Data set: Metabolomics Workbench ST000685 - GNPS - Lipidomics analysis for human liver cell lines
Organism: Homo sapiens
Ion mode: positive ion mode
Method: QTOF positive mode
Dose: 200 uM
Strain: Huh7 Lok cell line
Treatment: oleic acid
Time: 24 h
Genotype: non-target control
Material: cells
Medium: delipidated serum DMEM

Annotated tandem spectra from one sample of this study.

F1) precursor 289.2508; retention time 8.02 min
55.021	2.57
55.057	2.06
57.076	1.75
67.054	2.57 C5H7+
71.086	2.15 C5H11+
79.054	4.23 C6H7+
81.069	2.86 C6H9+
85.065	1.71 C5H9O+
91.054	2.78 C7H7+
93.069	8.51 C7H9+
95.090	2.48
107.083	8.38
109.104	2.90
117.071	4.76
119.087	4.00
121.100	8.84 C9H13+
131.086	7.34
135.117	8.07 C10H15+
137.131	2.17 C10H17+
141.126	5.50 C9H17O+
145.103	8.76
147.117	2.24 C11H15+
149.094	5.93 C10H13O+
151.118	2.28
159.114	2.92
173.133	6.39
175.146	1.84
187.148	5.70 C14H19+
191.177	3.15 C14H23+
201.167	1.97
203.176	3.96
205.194	24.19 C15H25+
243.207	2.89
261.223	2.24
271.243	38.43 C20H31+
289.252	100.00 C20H33O+ precursor
Annotation?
Composition C20H33O+; not identified further. Likely class: Fatty Acyls. Estimated probability 1.00.

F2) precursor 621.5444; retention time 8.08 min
121.100	1.07
135.116	1.43 C10H15+
247.240	1.89 C18H31+
265.251	4.56 C18H33O+
339.288	29.13 C21H39O3+
529.496	4.97 C36H65O2+
603.534	34.38 C39H71O4+
621.544	100.00 C39H73O5+ precursor
Best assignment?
Likely formula C39H72O5 ([M+H]+, ion C39H73O5+). Likely class: Glycerolipids. Estimated probability 1.00.

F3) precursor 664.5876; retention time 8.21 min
339.289	56.10 C21H39O3+
365.305	39.48 C23H41O3+
629.551	100.00 C41H73O4+
647.561	19.25 C41H75O5+
664.588	43.90 C41H78NO5+ precursor
Best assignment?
diacylglycerol; DG 18:1_20:2; C41H74O5; [M+NH4]+. Chain lengths come from the fragments; sn-positions and double-bond positions are open.

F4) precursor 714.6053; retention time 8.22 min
133.100	2.21
135.117	2.75
145.100	2.13
243.209	2.39
269.221	2.13
287.238	2.60
323.271	8.65 C24H35+
337.275	2.60
339.289	35.45 C21H39O3+
341.285	16.26
361.271	5.55 C23H37O3+
391.319	8.41 C25H43O3+
393.333	7.97 C25H45O3+
415.319	13.23 C27H43O3+
615.580	3.52
656.594	2.27
679.566	58.94 C45H75O4+
697.574	69.38 C45H77O5+
714.602	100.00 C45H80NO5+ precursor
Best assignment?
diacylglycerol; DG 42:6; C45H76O5; [M+NH4]+. Sum composition; the individual chains are not resolved.

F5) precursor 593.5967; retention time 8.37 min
282.279	2.47
309.326	49.12 C20H41N2+
310.310	67.87 C20H40NO+
327.337	45.85 C20H43N2O+
338.341	2.95 C22H44NO+
575.587	3.58 C38H75N2O+
591.690	2.11
593.598	100.00 C38H77N2O2+ precursor
Identity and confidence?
Composition C38H77N2O2+; not identified further. Likely class: Fatty Acyls. Estimated probability 1.00.

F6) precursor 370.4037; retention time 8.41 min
58.067	1.35
282.315	15.70 C19H40N+
283.324	3.70
284.330	1.26 C19H42N+
300.327	10.61 C19H42NO+
326.379	0.59
370.405	100.00 C24H52NO+ precursor
Which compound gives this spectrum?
Composition C24H52NO+; not identified further. Likely class: Organonitrogen compounds. Estimated probability 0.99.

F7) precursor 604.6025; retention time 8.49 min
224.236	1.93 C15H30N+
236.235	19.93 C16H30N+
250.252	1.17 C17H32N+
252.268	2.62 C17H34N+
254.248	2.60 C16H32NO+
264.267	23.11 C18H34N+
265.259	1.26
282.279	3.95 C18H36NO+
326.377	0.79
340.353	1.21
368.383	0.77
574.598	3.08
586.590	8.79 C40H76NO+
602.616	1.24
604.600	100.00 C40H78NO2+ precursor
What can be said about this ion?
Fragments are those of a ceramide. Mass fits Cer 40:1;O2, C40H79NO3, as [M+H-H2O]+.

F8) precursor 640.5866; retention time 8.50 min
339.288	15.49 C21H39O3+
341.303	18.58 C21H41O3+
605.548	100.00 C39H73O4+
623.561	3.02
640.588	27.91 C39H78NO5+ precursor
Best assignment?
Likely formula C39H74O5 ([M+NH4]+, ion C39H78NO5+). Likely class: Glycerolipids. Estimated probability 1.00.

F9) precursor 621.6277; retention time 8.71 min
281.294	0.61
282.279	2.36 C18H36NO+
299.306	0.75
309.326	7.03 C20H41N2+
310.310	19.43 C20H40NO+
327.336	7.39 C20H43N2O+
337.356	7.53 C22H45N2+
338.341	19.34 C22H44NO+
355.368	7.98 C22H47N2O+
365.387	1.04 C24H49N2+
366.372	1.93 C24H48NO+
383.399	0.90 C24H51N2O+
603.618	1.21 C40H79N2O+
615.574	3.32
621.629	100.00 C40H81N2O2+ precursor
What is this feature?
Likely formula C40H80N2O2 ([M+H]+, ion C40H81N2O2+). Estimated probability 0.99.
Possible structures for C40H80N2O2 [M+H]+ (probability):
  CCCCCCCCCCCCCCCCCCCC(=O)NCCNC(=O)CCCCCCCCCCCCCCCCC (in silico) (0.21)
  other (0.79)

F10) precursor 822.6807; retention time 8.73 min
184.072	3.30
265.253	1.41
292.299	2.16 C20H38N+
523.399	37.38 C31H55O6+
603.532	16.86 C39H71O4+
762.499	1.58
773.633	4.24
822.680	100.00 C49H92NO8+ precursor
What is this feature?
Likely formula C49H88O8 ([M+NH4]+, ion C49H92NO8+). Likely class: Glycerolipids. Estimated probability 0.96.
Possible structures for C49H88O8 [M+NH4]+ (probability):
  CCCCCCCCC=CCCCCCCCC(=O)OCC(COC(=O)CCCCCCCC=CCCCCCCCC)OC(=O)CCCCCCCC(=O)OC (in silico) (0.07)
  CCCCCCCCC=CCCCCCCCC(=O)OCC(COC(=O)CCCCCCCC(=O)OC)OC(=O)CCCCCCCC=CCCCCCCCC (in silico) (0.06)
  other (0.87)

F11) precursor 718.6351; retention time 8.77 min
184.072	7.78
317.290	4.79
339.289	14.94 C21H39O3+
367.320	16.96 C23H43O3+
391.319	5.46 C25H43O3+
419.350	11.67 C27H47O3+
436.291	3.65
445.367	3.84
577.522	12.35
587.553	3.05
603.537	8.25
617.583	4.17 C41H77O3+
683.597	100.00 C45H79O4+
701.607	50.20 C45H81O5+
718.630	97.02 C45H84NO5+ precursor
Annotation?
Tentative composition C45H84NO5+.

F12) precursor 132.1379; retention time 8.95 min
58.069	14.53
72.087	4.63
73.090	3.29
74.061	4.14 C3H8NO+
86.097	100.00 C5H12N+
90.092	9.61 C4H12NO+
90.118	5.48
114.128	12.98 C7H16N+
115.086	4.13
115.134	10.08
132.137	93.36 C7H18NO+ precursor
Annotation?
Composition C7H18NO+; not identified further. Estimated probability 0.99.

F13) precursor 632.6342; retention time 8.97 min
236.234	4.54
250.251	2.70 C17H32N+
252.269	7.57 C17H34N+
264.268	43.33 C18H34N+
282.281	10.45
354.409	46.66 C24H52N+
614.630	6.03
632.634	100.00 C42H82NO2+ precursor
What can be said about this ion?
Fragments are those of a ceramide. Mass fits Cer 18:1;O2/24:0, C42H83NO3, as [M+H-H2O]+. Double-bond positions are not determined.

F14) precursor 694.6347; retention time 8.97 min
102.128	15.76
311.295	5.65 C20H39O2+
339.289	10.33 C21H39O3+
395.351	13.64 C25H47O3+
579.535	100.00 C37H71O4+
593.597	6.79
659.596	83.25 C43H79O4+
677.603	3.90
694.635	43.24 C43H84NO5+ precursor
Identity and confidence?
Likely formula C43H80O5 ([M+NH4]+, ion C43H84NO5+). Likely class: Glycerolipids. Estimated probability 0.95.

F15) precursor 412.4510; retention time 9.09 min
282.315	11.75 C19H40N+
283.323	2.26
284.331	4.90 C19H42N+
300.326	15.58 C19H42NO+
368.426	0.54
412.451	100.00 C27H58NO+ precursor
Best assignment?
Likely formula C27H58NO ([M]+, ion C27H58NO+). Likely class: Organonitrogen compounds. Estimated probability 0.92.

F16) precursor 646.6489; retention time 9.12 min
250.254	3.03 C17H32N+
252.268	2.64 C17H34N+
264.268	26.07 C18H34N+
266.281	1.16
268.263	1.32 C17H34NO+
278.283	7.50 C19H36N+
282.278	3.97 C18H36NO+
292.299	1.53 C20H38N+
616.640	1.90 C42H82NO+
628.640	7.11 C43H82NO+
644.558	1.14
646.648	100.00 C43H84NO2+ precursor
Identity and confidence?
ceramide; Cer 18:1;O2/25:0; C43H85NO3; [M+H-H2O]+.

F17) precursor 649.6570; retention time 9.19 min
88.110	0.57
123.116	0.56 C9H15+
281.220	0.59
281.292	1.02 C18H37N2+
282.278	4.49 C18H36NO+
298.303	0.52
299.305	2.01 C18H39N2O+
309.324	6.17 C20H41N2+
310.310	7.91 C20H40NO+
327.335	6.52 C20H43N2O+
337.359	2.46 C22H45N2+
338.343	2.74
355.370	1.86
365.390	4.10 C24H49N2+
366.371	10.28 C24H48NO+
383.398	3.21 C24H51N2O+
393.419	2.25 C26H53N2+
394.399	5.06
411.428	2.15 C26H55N2O+
562.409	1.20
571.568	0.72
617.600	1.25
631.594	0.63
631.618	1.59
631.644	1.01 C42H83N2O+
649.658	100.00 C42H85N2O2+ precursor
Identity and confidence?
Likely formula C42H84N2O2 ([M+H]+, ion C42H85N2O2+). Estimated probability 0.92.
Possible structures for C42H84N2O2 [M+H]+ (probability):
  CCCCCCCCCCCCCCCCCCCCCC(=O)NCCNC(=O)CCCCCCCCCCCCCCCCC (in silico) (0.21)
  other (0.79)

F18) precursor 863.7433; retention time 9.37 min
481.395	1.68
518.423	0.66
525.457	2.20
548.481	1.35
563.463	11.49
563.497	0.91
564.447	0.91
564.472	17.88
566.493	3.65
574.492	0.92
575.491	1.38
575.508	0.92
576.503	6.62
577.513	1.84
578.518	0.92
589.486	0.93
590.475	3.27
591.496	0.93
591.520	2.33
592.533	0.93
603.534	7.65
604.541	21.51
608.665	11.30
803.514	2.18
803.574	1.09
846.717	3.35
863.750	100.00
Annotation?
Not annotated.
